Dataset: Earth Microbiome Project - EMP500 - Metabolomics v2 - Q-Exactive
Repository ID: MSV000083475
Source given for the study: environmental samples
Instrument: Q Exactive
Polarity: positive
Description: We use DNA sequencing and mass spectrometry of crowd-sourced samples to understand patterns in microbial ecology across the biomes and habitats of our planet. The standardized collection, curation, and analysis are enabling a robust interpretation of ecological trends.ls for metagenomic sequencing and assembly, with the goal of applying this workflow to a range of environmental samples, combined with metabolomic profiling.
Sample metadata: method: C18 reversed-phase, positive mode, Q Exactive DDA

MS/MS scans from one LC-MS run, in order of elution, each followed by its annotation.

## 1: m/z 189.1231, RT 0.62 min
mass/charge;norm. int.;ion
70.0654;3;
86.0964;100;C5H12N+
130.0496;2;
130.0859;3;
132.1017;54;C6H14NO2+ loss of C2H3NO
143.1177;35;C7H15N2O+ loss of CH2O2
184.0121;5;
Likely formula C8H16N2O3 ([M+H]+, ion C8H17N2O3+). Class: Carboxylic acids and derivatives.
Possible structures for C8H16N2O3 [M+H]+ (probability): 15% Gly-Ile, CCC(C)C(NC(=O)CN)C(=O)O; 12% Gly-Leu, CC(C)CC(NC(=O)CN)C(=O)O; 73% something else

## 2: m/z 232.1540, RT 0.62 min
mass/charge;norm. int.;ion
60.0812;18;C3H10N+
71.0494;3;
81.0335;3;
85.0284;100;C4H5O2+
86.0964;6;C5H12N+
87.0996;4;
97.0647;3;
99.0439;66;C5H7O2+
110.0711;23;
136.0615;5;
144.1017;3;
173.0808;21;C8H13O4+ loss of C3H9N
232.1541;64;C11H22NO4+ precursor
Lipid: CAR 4:0 (C11H21NO4, [M+H]+). Branching and the place of the chain on the backbone are not determined.

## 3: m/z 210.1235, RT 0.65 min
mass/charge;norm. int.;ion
60.0560;26;
91.0541;8;C7H7+
95.0491;4;
119.0490;10;C8H7O+ loss of C2H9N3O
151.0752;100;C9H11O2+ loss of CH5N3
210.1235;79;C10H16N3O2+ precursor
Ion formula C10H16N3O2+; adduct and structure open. Class: Phenols.

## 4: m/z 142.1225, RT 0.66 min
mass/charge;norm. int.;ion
55.0183;4;C3H3O+ loss of C5H13N
55.0547;15;C4H7+ loss of C4H9NO
56.0499;8;C3H6N+ loss of C5H10O
57.0339;6;C3H5O+ loss of C5H11N
67.0545;4;C5H7+ loss of C3H9NO
69.0701;5;C5H9+ loss of C3H7NO
79.0543;100;C6H7+ loss of C2H9NO
81.0699;28;C6H9+ loss of C2H7NO
82.0651;10;C5H8N+ loss of C3H8O
91.0541;6;
95.0854;17;C7H11+ loss of CH5NO
100.8943;7;
105.0697;6;
107.0854;40;C8H11+ loss of H2O + NH3
113.9636;8;
124.1119;48;C8H14N+ loss of H2O
125.0960;7;C8H13O+ loss of NH3
142.1225;94;C8H16NO+ precursor
Ion formula C8H16NO+; adduct and structure open.

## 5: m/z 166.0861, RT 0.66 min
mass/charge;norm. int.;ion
58.0655;10;C3H8N+
86.0963;2;
103.0539;1;
103.0766;11;
119.0490;1;
120.0806;49;C8H10N+ loss of CH2O2
121.0884;5;
131.0489;1;
137.0426;2;
142.9667;3;
148.0754;3;C9H10NO+ loss of H2O
166.0859;100;C9H12NO2+ precursor
Ion formula C9H12NO2+; adduct and structure open.

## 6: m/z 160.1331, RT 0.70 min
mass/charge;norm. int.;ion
55.0547;15;C4H7+
58.0655;9;C3H8N+
67.0545;3;
69.0701;3;
79.0543;12;C6H7+ loss of C2H11NO2
81.0699;6;C6H9+ loss of C2H9NO2
83.0856;13;C6H11+ loss of C2H7NO2
97.1011;23;C7H13+ loss of CH5NO2
107.0854;16;C8H11+ loss of 2 H2O + NH3
114.0548;8;
124.1119;9;C8H14N+ loss of 2 H2O
125.0959;10;C8H13O+ loss of H2O + NH3
142.1225;100;C8H16NO+ loss of H2O
160.1330;37;C8H18NO2+ precursor
Ion formula C8H18NO2+; adduct and structure open. Class: Carboxylic acids and derivatives.

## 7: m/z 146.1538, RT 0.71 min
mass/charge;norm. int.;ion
55.0547;17;C4H7+ loss of C4H13NO
69.0701;100;C5H9+ loss of C3H11NO
83.0855;7;C6H11+ loss of C2H9NO
86.0964;10;C5H12N+ loss of C3H8O
128.1431;4;
146.1537;53;C8H20NO+ precursor
Ion formula C8H20NO+; adduct and structure open.

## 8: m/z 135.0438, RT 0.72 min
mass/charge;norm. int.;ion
51.0235;1;C4H3+ loss of C4H4O2
53.0391;1;C4H5+ loss of C4H2O2
55.0183;1;C3H3O+ loss of C5H4O
67.0545;2;
77.0388;2;C6H5+ loss of C2H2O2
79.0543;18;C6H7+ loss of C2O2
84.9271;3;
91.0540;2;C7H7+ loss of CO2
93.0698;5;
95.0490;5;
102.9376;2;
105.0335;3;C7H5O+ loss of CH2O
105.0445;1;
107.0490;7;C7H7O+ loss of CO
107.0854;6;
117.0697;2;
125.9533;2;
135.0439;100;C8H7O2+ precursor
Ion formula C8H7O2+; adduct and structure open.

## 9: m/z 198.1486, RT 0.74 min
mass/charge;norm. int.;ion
57.0338;7;C3H5O+
58.0656;12;C3H8N+
67.0545;23;C5H7+
79.0543;20;C6H7+
81.0699;20;C6H9+
91.0540;11;C7H7+
93.0698;8;C7H9+
95.0490;9;C6H7O+
100.1119;8;C6H14N+ loss of C5H6O2
109.0646;8;C7H9O+ loss of C4H11NO
113.0594;17;C6H9O2+ loss of C5H11N
118.1222;12;C6H16NO+ loss of C5H4O
126.0912;17;C7H12NO+ loss of C4H8O
139.0863;8;
153.0478;20;
179.9810;10;
180.1377;12;C11H18NO+ loss of H2O
198.1484;100;C11H20NO2+ precursor
Best ion formula, uncertain: C11H20NO2+.

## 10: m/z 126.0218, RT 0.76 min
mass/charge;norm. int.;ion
56.9652;2;
84.0445;2;
84.9271;3;
84.9597;18;
102.9375;2;
102.9702;5;
108.0112;59;C2H6NO2S+ loss of H2O
108.9959;2;
109.0047;3;
120.9805;3;
126.0218;100;C2H8NO3S+ precursor
Taurine, NCCS(=O)(=O)O or a close isomer (C2H7NO3S, [M+H]+). Class: Organic sulfonic acids and derivatives.
Possible structures for C2H7NO3S [M+H]+ (probability): 47% Taurine, NCCS(=O)(=O)O; 53% something else

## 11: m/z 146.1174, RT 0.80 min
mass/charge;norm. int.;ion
55.0546;5;C4H7+ loss of C3H9NO2
69.0701;28;C5H9+ loss of C2H7NO2
86.0964;100;C5H12N+ loss of C2H4O2
118.0650;13;
146.1172;5;C7H16NO2+ precursor
Ion formula C7H16NO2+; adduct and structure open. Class: Carboxylic acids and derivatives.

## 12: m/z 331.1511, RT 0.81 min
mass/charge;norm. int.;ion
86.0963;6;C5H12N+
135.0437;2;
203.0813;3;
224.0927;14;C12H10N5+
230.0921;39;C12H12N3O2+
238.1085;3;
252.0875;9;C13H10N5O+ loss of C2H9NO2
255.0871;3;
257.1029;98;C13H13N4O2+ loss of C2H6N2O
260.1022;2;
269.1028;72;C14H13N4O2+ loss of CH6N2O
271.1188;7;C14H15N4O2+ loss of CH4N2O
275.1132;2;
282.0981;100;C14H12N5O2+ loss of CH7NO
287.1141;2;
296.1137;27;C15H14N5O2+ loss of H2O + NH3
313.1402;81;C15H17N6O2+ loss of H2O
331.1518;18;C15H19N6O3+ precursor
Formula only (level 4): C15H18N6O3, [M+H]+.

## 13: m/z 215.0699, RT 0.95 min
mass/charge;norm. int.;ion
69.0337;1;C4H5O+
70.0653;1;
91.0538;2;C7H7+
97.0284;1;C5H5O2+
115.0541;1;C9H7+
128.0618;3;C10H8+•
129.1023;1;
131.0486;1;C9H7O+ loss of C4H4O2
131.0852;6;C10H11+ loss of C3O3
141.0695;7;C11H9+ loss of C2H2O3
144.0572;2;
145.0646;10;C10H9O+ loss of C3H2O2
147.0438;1;C9H7O2+ loss of C4H4O
159.0803;12;C11H11O+ loss of C2O2
169.0643;9;C12H9O+ loss of CH2O2
187.0751;23;C12H11O2+ loss of CO
197.0593;18;C13H9O2+ loss of H2O
215.0700;100;C13H11O3+ precursor
Ion formula C13H11O3+; adduct and structure open.

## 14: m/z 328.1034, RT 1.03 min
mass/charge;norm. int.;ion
110.0712;12;C5H8N3+
120.0555;44;C6H6N3+
135.0440;4;C8H7O2+
135.0663;10;C6H7N4+
162.0772;14;C7H8N5+
212.0820;3;C12H10N3O+
215.0813;2;C12H11N2O2+
232.1080;4;C12H14N3O2+ loss of C3N2O2
242.0921;26;C13H12N3O2+ loss of C2H2N2O2
257.1033;4;C13H13N4O2+ loss of C2HNO2
260.1028;9;C13H14N3O3+ loss of C2N2O
282.0990;1;
284.1139;38;C14H14N5O2+ loss of CO2
328.1037;100;C15H14N5O4+ precursor
Likely formula C15H13N5O4 ([M+H]+, ion C15H14N5O4+).

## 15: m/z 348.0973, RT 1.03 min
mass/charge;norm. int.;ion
76.0394;8;
84.0444;68;C4H6NO+
85.0283;27;C4H5O2+
96.0555;46;C4H6N3+
113.0595;11;
124.0505;13;C5H6N3O+
130.0496;36;
135.0439;16;C8H7O2+
142.0322;12;
187.0964;10;
197.0605;8;
213.1220;27;
215.0701;100;C13H11O3+
223.0571;8;
253.0493;99;C15H9O4+ loss of C4H5N3
320.1030;24;C18H14N3O3+ loss of CO
330.0862;9;C19H12N3O3+ loss of H2O
348.0973;48;C19H14N3O4+ precursor
Level 4: C19H13N3O4 | [M+H]+.

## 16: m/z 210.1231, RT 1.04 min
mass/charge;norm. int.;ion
60.0560;14;
91.0541;8;C7H7+
95.0490;3;
119.0491;10;C8H7O+ loss of C2H9N3O
151.0752;100;C9H11O2+ loss of CH5N3
210.1234;86;C10H16N3O2+ precursor
Likely formula C10H15N3O2 ([M+H]+, ion C10H16N3O2+). Class: Phenols.
Possible structures for C10H15N3O2 [M+H]+ (probability): 22% COc1cc(CCNC(=N)N)ccc1O (in silico); 78% something else

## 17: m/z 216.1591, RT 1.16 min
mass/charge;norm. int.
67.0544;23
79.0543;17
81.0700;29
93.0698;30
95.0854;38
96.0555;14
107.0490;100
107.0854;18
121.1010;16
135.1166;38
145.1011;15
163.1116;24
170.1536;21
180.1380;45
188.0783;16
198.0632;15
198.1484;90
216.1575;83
Unassigned.

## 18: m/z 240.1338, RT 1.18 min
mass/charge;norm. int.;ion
60.0560;13;
96.0555;3;
121.0646;11;C8H9O+
125.0593;3;
149.0594;5;C9H9O2+ loss of C2H9N3O
166.0623;9;
181.0856;100;C10H13O3+ loss of CH5N3
223.1081;5;C11H15N2O3+ loss of NH3
240.1340;71;C11H18N3O3+ precursor
Likely formula C11H17N3O3 ([M+H]+, ion C11H18N3O3+). Class: Phenols.

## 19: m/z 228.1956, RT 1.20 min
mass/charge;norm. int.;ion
55.0547;4;
58.0655;100;C3H8N+
59.0688;3;
67.0545;5;C5H7+
69.0700;3;
79.0544;4;
81.0700;6;C6H9+
86.0964;7;C5H12N+
93.0698;6;C7H9+
95.0853;4;
107.0854;2;
121.1008;3;
142.1223;3;
156.1378;7;C9H18NO+ loss of C4H8O
174.1486;26;C9H20NO2+ loss of C4H6
193.0784;7;
210.1849;6;C13H24NO+ loss of H2O
228.1956;40;C13H26NO2+ precursor
Ion formula C13H26NO2+; adduct and structure open.

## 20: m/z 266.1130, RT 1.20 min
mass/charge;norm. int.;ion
57.0451;12;C2H5N2+
74.0714;36;
135.0438;9;C8H7O2+
147.0439;4;C9H7O2+
164.0703;16;C9H10NO2+
165.0541;2;
175.0387;62;C10H7O3+ loss of C2H9N3O
178.0859;6;C10H12NO2+ loss of C2H4N2O2
192.0653;5;C10H10NO3+ loss of C2H6N2O
206.0809;43;C11H12NO3+ loss of CH4N2O
248.1027;14;C12H14N3O3+ loss of H2O
266.1132;100;C12H16N3O4+ precursor
Likely formula C12H15N3O4 ([M+H]+, ion C12H16N3O4+).
